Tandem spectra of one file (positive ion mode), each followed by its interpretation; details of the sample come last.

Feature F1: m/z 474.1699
> 327.117: 1000
> 284.111: 815
> 132.043: 592 <C8H6NO+>
> 259.117: 164
> 134.057: 163 <C6H6N4+•>
> 86.096: 163 <C5H12N+>
> 194.066: 138
> 257.200: 91
> 151.057: 90
> 146.083: 85
> 105.056: 84
> 329.125: 83
> 243.092: 83 <C5H15N4O7+>
> 137.035: 82
> 136.065: 82
> 337.825: 81
> 252.821: 80
> 257.101: 80
C20H24N7O7+; most likely C20H23N7O7 as [M+H]+. No structure assigned. (p = 0.96). It comes off at 7.1 min.
Structure candidates for C20H23N7O7 [M+H]+, most likely first: CN1C(=O)c2nc(N)nc(=O)n2CC1CNc1ccc(C(=O)NC(CCC(=O)O)C(=O)O)cc1 (0.26); Folinic acid, Nc1nc(=O)c2c([nH]1)NCC(CNc1ccc(C(=O)NC(CCC(=O)O)C(=O)O)cc1)N2C=O (0.20); CN(c1ccc(C(=O)NC(CCC(=O)O)C(=O)O)cc1)C1CNc2nc(N)[nH]c(=O)c2N1C=O (0.03); not listed (0.51)

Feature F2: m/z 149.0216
> 65.038: 1000 <C5H5+ (C3O3 lost)>
> 60.986: 761
> 77.038: 575 <C6H5+ (C2O3 lost)>
> 91.052: 274
> 116.059: 263
> 53.002: 262 <C3HO+ (C5H4O2 lost)>
> 59.928: 154
> 61.008: 75
> 61.020: 56
> 65.072: 48
> 97.100: 41
> 75.901: 29
The ion is C8H5O3+. (p = 0.91). It comes off at 17.0 min.

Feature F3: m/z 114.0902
> 55.054: 1000 <C4H7+ (C2H5NO lost)>
> 56.942: 204
> 114.092: 204 <precursor>
> 72.983: 195
> 60.987: 187
> 55.016: 185
> 79.053: 185 <C6H7+ (H2O + NH3 lost)>
> 72.934: 180
> 69.068: 133
> 55.086: 54
> 55.971: 37
> 80.057: 32
> 72.078: 21
> 86.065: 21
The ion is C6H12NO+. (p = 0.95). It comes off at 19.7 min.

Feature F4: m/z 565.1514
> 547.141: 1000 <C26H27O13+ (H2O lost)>
> 529.128: 735 <C26H25O12+ (2 H2O lost)>
> 397.088: 722 <C21H17O8+>
> 469.110: 711 <C24H21O10+ (C2H8O4 lost)>
> 457.111: 667 <C23H21O10+>
> 493.109: 604 <C26H21O10+ (H8O4 lost)>
> 511.118: 588 <C26H23O11+ (3 H2O lost)>
> 427.099: 579 <C22H19O9+>
> 409.086: 548
> 481.110: 423 <C25H21O10+ (CH8O4 lost)>
> 445.107: 422 <C22H21O10+>
> 415.100: 329 <C21H19O9+>
> 451.098: 318 <C24H19O9+>
> 379.076: 304
> 512.124: 303 <C26H24O11+•>
> 337.066: 277 <C19H13O6+>
> 548.147: 270
> 470.108: 227
[M+H]+ of C26H28O14: Isoschaftoside, O=c1cc(-c2ccc(O)cc2)oc2c(C3OC(CO)C(O)C(O)C3O)c(O)c(C3OCC(O)C(O)C3O)c(O)c12, or an isomer much like it. (p = 0.98). It comes off at 20.9 min.

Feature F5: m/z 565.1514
> 529.129: 1000 <C26H25O12+ (2 H2O lost)>
> 445.108: 565 <C22H21O10+>
> 469.110: 462 <C24H21O10+ (C2H8O4 lost)>
> 547.141: 461 <C26H27O13+ (H2O lost)>
> 493.111: 458 <C26H21O10+ (H8O4 lost)>
> 511.121: 422 <C26H23O11+ (3 H2O lost)>
> 451.099: 343 <C24H19O9+>
> 379.074: 328
> 458.119: 316 <C23H22O10+•>
> 415.100: 268 <C21H19O9+>
> 397.090: 255 <C21H17O8+>
> 530.135: 250
> 457.104: 237
> 409.084: 228
> 470.108: 225
> 481.108: 218 <C25H21O10+ (CH8O4 lost)>
> 440.099: 206
> 325.067: 199 <C18H13O6+>
[M+H]+ of C26H28O14: Isoschaftoside, O=c1cc(-c2ccc(O)cc2)oc2c(C3OC(CO)C(O)C(O)C3O)c(O)c(C3OCC(O)C(O)C3O)c(O)c12, or an isomer much like it. (p = 0.97). It comes off at 21.0 min.

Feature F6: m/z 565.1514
> 397.088: 1000 <C21H17O8+>
> 469.108: 891 <C24H21O10+ (C2H8O4 lost)>
> 445.111: 795 <C22H21O10+>
> 427.097: 573 <C22H19O9+>
> 325.068: 527 <C18H13O6+>
> 409.085: 474
> 133.085: 472 <C6H13O3+>
> 548.333: 459
> 391.076: 412
> 457.107: 403 <C23H21O10+>
> 529.133: 401 <C26H25O12+ (2 H2O lost)>
> 547.139: 343 <C26H27O13+ (H2O lost)>
> 428.098: 325
> 493.109: 325 <C26H21O10+ (H8O4 lost)>
> 530.134: 322
> 89.061: 320
> 451.095: 300
> 421.088: 297 <C23H17O8+>
[M+H]+ of C26H28O14: Schaftoside, O=c1cc(-c2ccc(O)cc2)oc2c(C3OCC(O)C(O)C3O)c(O)c(C3OC(CO)C(O)C(O)C3O)c(O)c12, or an isomer much like it. (p = 0.93). It comes off at 21.2 min.
Structure candidates for C26H28O14 [M+H]+, most likely first: Schaftoside, O=c1cc(-c2ccc(O)cc2)oc2c(C3OCC(O)C(O)C3O)c(O)c(C3OC(CO)C(O)C(O)C3O)c(O)c12 (0.45); Isoschaftoside, O=c1cc(-c2ccc(O)cc2)oc2c(C3OC(CO)C(O)C(O)C3O)c(O)c(C3OCC(O)C(O)C3O)c(O)c12 (0.32); O=c1c(C2OCC(O)C(O)C2O)c(-c2ccc(O)cc2)oc2cc(O)c(C3OC(CO)C(O)C(O)C3O)c(O)c12 (0.07); Apigenin 6-C-glucoside 8-C-arabinoside, O=c1cc(-c2ccc(O)cc2)oc2c(C3OC(CO)C(O)C3O)c(O)c(C3OC(CO)C(O)C(O)C3O)c(O)c12 (0.04); O=c1c(C2OCC(O)C(O)C2O)c(-c2ccc(O)cc2)oc2c(C3OC(CO)C(O)C(O)C3O)c(O)cc(O)c12 (0.03); not listed (0.09)

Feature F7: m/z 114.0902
> 114.089: 1000 <precursor>
> 72.080: 725 <C4H10N+ (C2H2O lost)>
> 57.033: 505 <C3H5O+ (C3H7N lost)>
> 70.065: 390 <C4H8N+ (C2H4O lost)>
> 55.053: 379 <C4H7+ (C2H5NO lost)>
> 71.048: 373 <C4H7O+ (C2H5N lost)>
> 80.056: 371
> 97.062: 355
> 72.937: 324
> 55.033: 213
> 57.940: 156
> 66.079: 114
> 96.128: 58
> 97.105: 19
> 71.095: 16
> 80.097: 15
C6H12NO+; most likely C6H11NO as [M+H]+. No structure assigned. (p = 0.91). It comes off at 24.9 min.

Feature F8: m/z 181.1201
> 135.115: 1000 <C10H15+ (CH2O2 lost)>
> 123.078: 536
> 139.077: 396
> 145.100: 389 <C11H13+ (2 H2O lost)>
> 73.027: 288 <C3H5O2+>
> 107.084: 273 <C8H11+ (C3H6O2 lost)>
> 93.068: 262
> 69.069: 261 <C5H9+>
> 83.084: 244 <C6H11+ (C5H6O2 lost)>
> 81.068: 181
> 155.000: 169
> 121.098: 154
> 105.069: 145 <C8H9+ (C3H8O2 lost)>
> 163.111: 145 <C11H15O+ (H2O lost)>
> 121.063: 136 <C8H9O+ (C3H8O lost)>
> 135.079: 135 <C9H11O+ (C2H6O lost)>
> 68.057: 134
> 94.072: 134
C11H17O2+; most likely C11H16O2 as [M+H]+. No structure assigned. (p = 0.98). It comes off at 25.7 min.
Structure candidates for C11H16O2 [M+H]+, most likely first: Dihydroactinidiolide, CC1(C)CCCC2(C)OC(=O)C=C12 (0.45); CC12CCC(C(=CO)C1=O)C2(C)C (0.04); not listed (0.51)

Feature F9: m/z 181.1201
> 55.054: 1000 <C4H7+>
> 107.083: 656
> 93.070: 323 <C7H9+ (C4H8O2 lost)>
> 81.070: 319 <C6H9+>
> 123.078: 255 <C8H11O+ (C3H6O lost)>
> 135.079: 221 <C9H11O+ (C2H6O lost)>
> 97.062: 208
> 69.071: 149
> 83.049: 142 <C5H7O+ (C6H10O lost)>
> 95.049: 142 <C6H7O+ (C5H10O lost)>
> 119.084: 142 <C9H11+ (C2H6O2 lost)>
> 123.117: 141 <C9H15+ (C2H2O2 lost)>
> 105.067: 131
> 125.022: 130
> 67.053: 129 <C5H7+>
> 162.092: 129
> 164.117: 129 <C11H16O+•>
> 95.084: 128 <C7H11+ (C4H6O2 lost)>
C11H17O2+; most likely C11H16O2 as [M+H]+. No structure assigned. (p = 0.93). It comes off at 26.0 min.
Structure candidates for C11H16O2 [M+H]+, most likely first: Dihydroactinidiolide, CC1(C)CCCC2(C)OC(=O)C=C12 (0.16); not listed (0.84)

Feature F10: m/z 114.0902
> 114.090: 1000 <precursor>
> 55.055: 865 <C4H7+ (C2H5NO lost)>
> 79.053: 597 <C6H7+ (H2O + NH3 lost)>
> 72.936: 401
> 55.017: 279 <C3H3O+ (C3H9N lost)>
> 97.065: 278 <C6H9O+ (NH3 lost)>
> 73.009: 273
> 71.050: 269
> 72.078: 266
> 55.932: 184
> 56.940: 176
> 98.066: 99
> 56.962: 86
> 69.047: 77
> 55.085: 71
> 63.020: 59
> 79.090: 43
> 63.057: 35
The ion is C6H12NO+. (p = 0.99). It comes off at 26.7 min.

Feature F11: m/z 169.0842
> 81.070: 1000 <C6H9+ (C3H4O3 lost)>
> 69.070: 873 <C5H9+>
> 109.065: 726 <C7H9O+ (C2H4O2 lost)>
> 56.964: 271
> 83.087: 266
> 111.043: 246 <C6H7O2+ (C3H6O lost)>
> 136.897: 243
> 55.054: 241 <C4H7+>
> 100.073: 191
> 81.093: 94
> 139.070: 37
> 109.123: 32
> 83.111: 31
> 54.931: 28
> 123.979: 24
> 55.084: 22
> 111.073: 20
The ion is C9H13O3+. (p = 0.97). It comes off at 26.9 min.
Structure candidates for C9H12O3 [M+H]+, most likely first: (6-oxo-1-bicyclo[3.2.0]heptanyl) acetate, CC(=O)OC12CCCC1C(=O)C2 (0.04); 3-oxatricyclo[3.2.1.02,4]octan-6-yl acetate, CC(=O)OC1CC2CC1C1OC21 (0.04); (1,4-dimethyl-2-oxocyclopent-3-en-1-yl) acetate, CC(=O)OC1(C)CC(C)=CC1=O (0.03); not listed (0.89)

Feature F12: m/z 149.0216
> 65.039: 1000 <C5H5+ (C3O3 lost)>
> 66.041: 394
> 52.031: 207
> 91.052: 206
> 53.002: 206 <C3HO+ (C5H4O2 lost)>
> 81.033: 202
> 65.072: 63
> 66.088: 24
> 81.068: 21
> 52.061: 20
The ion is C8H5O3+. (p = 0.98). It comes off at 27.0 min.

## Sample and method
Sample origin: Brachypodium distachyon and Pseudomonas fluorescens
MS platform: 6520 Quadrupole Time-of-Flight LC/MS
Material: plant growth solution
Strain: Bd21 and SBW25
Title: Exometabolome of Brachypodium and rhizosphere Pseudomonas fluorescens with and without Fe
